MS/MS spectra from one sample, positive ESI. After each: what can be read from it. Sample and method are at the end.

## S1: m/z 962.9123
strong [30-100%]: 689.6461 [C45H85O4+]	663.6305 [C43H83O4+]	661.6137 [C43H81O4+]	577.5207 [C37H69O4+]. medium [10-30%]: 816.0540	747.1136	532.8103	486.3143	361.3436	289.2061	269.9519	206.1011	166.1283	145.9822	136.9057	123.1379	109.1012 [C8H13+]. weak [0-10%]: 113.9611.
-> Lipid: TG 58:1 (C61H116O6, [M+NH4]+). Retention time: 14.8 min. Collision energy 35.

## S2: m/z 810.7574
strong [30-100%]: 810.7590 [precursor]	551.5029 [C35H67O4+]	537.4892 [C34H65O4+]. medium [10-30%]: 565.5181 [C36H69O4+]	389.2124	377.6633	371.3815	337.7961	296.8344	250.9496	196.8920	183.1951	170.8200	100.8857.
-> [M+NH4]+ of TG 47:0, C50H96O6 (rule-based lipid annotation). Retention time: 14.5 min. Collision energy 35.

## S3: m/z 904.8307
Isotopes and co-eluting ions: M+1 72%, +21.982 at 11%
strong [30-100%]: 605.5481	604.5397	603.5363 [C39H71O4+]	133.0861. weak [0-10%]: 889.9855	887.6669	856.1731	720.1097	363.0885	265.2530 [C18H33O+]	263.3029	239.9685	221.1377	198.8311	193.0036	185.2107	177.1123	136.9488	135.1170 [C10H15+]	117.0910 [C6H13O2+]	109.1011 [C8H13+]	95.0855 [C7H11+].
-> [M+NH4]+ of TG 54:2, C57H106O6 (rule-based lipid annotation). Retention time: 14.5 min. Collision energy 35.

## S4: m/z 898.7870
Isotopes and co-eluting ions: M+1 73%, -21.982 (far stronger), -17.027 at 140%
strong [30-100%]: 601.5205 [C39H69O4+]	599.5047 [C39H67O4+]	109.1012 [C8H13+]	95.0856 [C7H11+]. medium [10-30%]: 577.5200 [C37H69O4+]	135.1168 [C10H15+]	123.1168 [C9H15+]	121.1012 [C9H13+]	107.0856 [C8H11+]	105.0699 [C8H9+]	97.1012 [C7H13+]	93.0699 [C7H9+]. weak [0-10%]: 505.7121	465.4178	319.2559	269.2269 [C20H29+]	213.1598	205.8858	163.1484 [C12H19+]	133.1010	131.0855 [C10H11+]	119.0854 [C9H11+].
-> Likely formula C57H100O6 ([M+NH4]+, ion C57H104NO6+). Class: Glycerolipids. Retention time: 14.2 min. Collision energy 35.

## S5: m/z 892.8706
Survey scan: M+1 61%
strong [30-100%]: 593.5881 [C39H77O3+]	591.5729 [C39H75O3+]. medium [10-30%]: 619.6033 [C41H79O3+]	605.5522	565.5570 [C37H73O3+]	563.5402 [C37H71O3+]. weak [0-10%]: 883.1114	798.0437	783.7955 [C54H103O2+ (loss of C3H11NO3)]	621.6196 [C41H81O3+]	133.0860	95.0856 [C7H11+].
-> Best ion formula, uncertain: C57H114NO5+. Retention time: 14.6 min. Collision energy 35.

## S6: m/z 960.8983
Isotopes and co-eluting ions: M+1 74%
strong [30-100%]: 661.6141 [C43H81O4+]	603.5355 [C39H71O4+]. medium [10-30%]: 687.6292 [C45H83O4+]	659.5983 [C43H79O4+]	605.5504 [C39H73O4+]	577.5195 [C37H69O4+]. weak [0-10%]: 689.6443 [C45H85O4+]	633.5821 [C41H77O4+]	631.5659 [C41H75O4+]	575.5036 [C37H67O4+]	265.2528 [C18H33O+]	109.1011 [C8H13+].
-> [M+NH4]+ of TG 58:2, C61H114O6 (rule-based lipid annotation). Retention time: 14.3 min. Collision energy 35.

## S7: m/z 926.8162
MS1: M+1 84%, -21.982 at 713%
strong [30-100%]: 627.5355 [C41H71O4+]	603.5353 [C39H71O4+]. medium [10-30%]: 653.5505 [C43H73O4+]	629.5508 [C41H73O4+]	625.5203 [C41H69O4+]	605.5496 [C39H73O4+]	601.5201 [C39H69O4+]	599.5046 [C39H67O4+]	577.5195 [C37H69O4+]	339.2901 [C21H39O3+]	121.1011 [C9H13+]	95.0854 [C7H11+]. weak [0-10%]: 909.7897 [C59H105O6+ (loss of NH3)]	626.5229	604.5388	579.5312	315.2688 [C22H35O+]	203.1794 [C15H23+]	135.1168 [C10H15+]	109.1011 [C8H13+]	107.0854 [C8H11+]	105.0698 [C8H9+].
-> Best ion formula, uncertain: C59H108NO6+. Retention time: 14.7 min. Collision energy 35.

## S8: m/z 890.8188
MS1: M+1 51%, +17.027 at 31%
strong [30-100%]: 603.5350 [C39H71O4+]	591.5729 [C39H75O3+]	591.5324. medium [10-30%]: 593.5895	589.5577 [C39H73O3+]	577.5183 [C37H69O4+]	339.2886 [C21H39O3+]	109.1013 [C8H13+]	95.0856 [C7H11+]. weak [0-10%]: 650.1779	578.5255	573.4880	522.5178	474.0359	277.7834	234.0502	168.1025 [C9H14NO2+]	149.1326 [C11H17+]	144.8456	143.9096	135.1167 [C10H15+]	97.1014 [C7H13+].
-> [M+NH4]+ of TG 53:2, C56H104O6 (rule-based lipid annotation). Retention time: 14.2 min. Collision energy 35.

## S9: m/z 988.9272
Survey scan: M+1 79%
strong [30-100%]: 689.6454 [C45H85O4+]	603.5360 [C39H71O4+]. weak [0-10%]: 749.7040 [C48H93O5+]	687.6351	605.5496 [C39H73O4+]	527.5552	437.8087	269.0736	199.9531	195.0342	190.8007	181.8234	170.9353	132.1586	127.9331	109.1011 [C8H13+].
-> Level 3: TG 60:2 | C63H118O6 | [M+NH4]+. Retention time: 14.7 min. Collision energy 35.

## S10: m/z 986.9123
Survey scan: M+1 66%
strong [30-100%]: 688.6329	687.6288 [C45H83O4+]	604.5388. medium [10-30%]: 603.5358 [C39H71O4+]. weak [0-10%]: 572.0497	321.8981	97.1012 [C7H13+].
-> Lipid: TG 60:3 (C63H116O6, [M+NH4]+). Retention time: 14.2 min. Collision energy 35.

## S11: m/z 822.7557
strong [30-100%]: 551.5036 [C35H67O4+]	549.4892 [C35H65O4+]	523.4726 [C33H63O4+]. medium [10-30%]: 634.7648	632.8790	577.7646	197.9605	193.9620	158.1705	153.2013	119.1553	115.0995	95.0855 [C7H11+].
-> Likely formula C51H96O6 ([M+NH4]+, ion C51H100NO6+). Retention time: 15.0 min. Collision energy 35.

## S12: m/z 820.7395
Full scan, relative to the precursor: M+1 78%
strong [30-100%]: 575.5046 [C37H67O4+]	549.4889 [C35H65O4+]	547.4733 [C35H63O4+]	523.4733 [C33H63O4+]	521.4575 [C33H61O4+]. medium [10-30%]: 603.5355 [C39H71O4+]	577.5194 [C37H69O4+]	177.1125	133.0860	109.1012 [C8H13+]	95.0855 [C7H11+]	89.0597. weak [0-10%]: 803.5696	774.2831	521.4990	237.2216 [C16H29O+]	221.1388	135.1168 [C10H15+]	123.1170 [C9H15+]	121.1012 [C9H13+]	107.0857 [C8H11+]	97.1012 [C7H13+].
-> Level 3: TG 48:2 | C51H94O6 | [M+NH4]+. Retention time: 14.2 min. Collision energy 35.

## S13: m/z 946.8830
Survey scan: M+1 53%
strong [30-100%]: 647.5981 [C42H79O4+]. medium [10-30%]: 628.6010	619.5708	603.5380	466.4444	421.1143	365.9602	215.1355	208.8858	138.1604	136.1359	133.0861	101.8825	95.0856 [C7H11+].
-> [M+NH4]+ of TG 57:2, C60H112O6 (rule-based lipid annotation). Only the total of carbons and double bonds is known. Retention time: 14.0 min. Collision energy 35.

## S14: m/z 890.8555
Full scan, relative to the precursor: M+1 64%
strong [30-100%]: 591.5731 [C39H75O3+]. medium [10-30%]: 603.5370. weak [0-10%]: 617.5884 [C41H77O3+]	593.5881 [C39H77O3+]	589.5580 [C39H73O3+]	563.5414 [C37H71O3+].
-> Likely formula C57H108O5 ([M+NH4]+, ion C57H112NO5+). Retention time: 14.2 min. Collision energy 35.

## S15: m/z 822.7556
strong [30-100%]: 577.5195 [C37H69O4+]	549.4884 [C35H65O4+]	523.4728 [C33H63O4+]. medium [10-30%]: 551.5037 [C35H67O4+]. weak [0-10%]: 550.4911	522.4612	521.4573 [C33H61O4+]	133.0860	109.1012 [C8H13+]	95.0855 [C7H11+]	89.0596.
-> Likely formula C51H96O6 ([M+NH4]+, ion C51H100NO6+). Retention time: 14.1 min. Collision energy 35.

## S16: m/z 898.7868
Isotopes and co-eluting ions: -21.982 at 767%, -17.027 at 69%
strong [30-100%]: 601.5206 [C39H69O4+]	599.5046. medium [10-30%]: 603.5331	135.1170 [C10H15+]	121.1011 [C9H13+]	109.1012 [C8H13+]	95.0855 [C7H11+]	93.0699 [C7H9+]. weak [0-10%]: 881.7626	696.8118	609.7549	577.5203 [C37H69O4+]	465.5691	344.6969	263.2367 [C18H31O+]	163.1482 [C12H19+]	151.1485 [C11H19+]	133.1015	123.1168 [C9H15+]	111.1169 [C8H15+]	107.0856 [C8H11+]	97.1011 [C7H13+].
-> Ion formula C55H105NNaO6+; adduct and structure open. This ion alone may not settle the call. Retention time: 14.7 min. Collision energy 35.

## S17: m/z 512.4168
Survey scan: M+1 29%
strong [30-100%]: 328.2057	133.0860	89.0597 [C4H9O2+]. medium [10-30%]: 327.2021 [C14H31O8+ (loss of C12H27N)]	177.1121 [C8H17O4+]	90.0632	85.1013 [C6H13+]	71.0855 [C5H11+]. weak [0-10%]: 496.3939	410.3439	394.8542	380.0081	308.8080	297.2876	283.1757 [C12H27O7+]	247.9118	221.1395	199.1258	134.0896	87.9322	87.0440 [C4H7O2+]	73.0285 [C3H5O2+].
-> Likely formula C26H54O8 ([M+NH4]+, ion C26H58NO8+). Retention time: 14.2 min. Collision energy 35.
Possible structures for C26H54O8 [M+NH4]+ (probability): Dodecylheptaglycol, CCCCCCCCCCCCOCCOCCOCCOCCOCCOCCOCCO, p=0.30; CCCCCCCCCCC(C)OCCOCCOCCOCCOCCOCCOCCO (in silico), p=0.05; none of these, p=0.65

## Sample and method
Source: Homo sapiens
MS platform: Obitrap ID-X Tribrid
Study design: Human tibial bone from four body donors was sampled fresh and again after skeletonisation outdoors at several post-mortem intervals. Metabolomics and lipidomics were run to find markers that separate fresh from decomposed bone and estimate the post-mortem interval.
Clinical group: deceased body donor
Time: 2-10 days (fresh, pre-placement)
Decomposition stage: Fresh
Material: tibial bone
Method: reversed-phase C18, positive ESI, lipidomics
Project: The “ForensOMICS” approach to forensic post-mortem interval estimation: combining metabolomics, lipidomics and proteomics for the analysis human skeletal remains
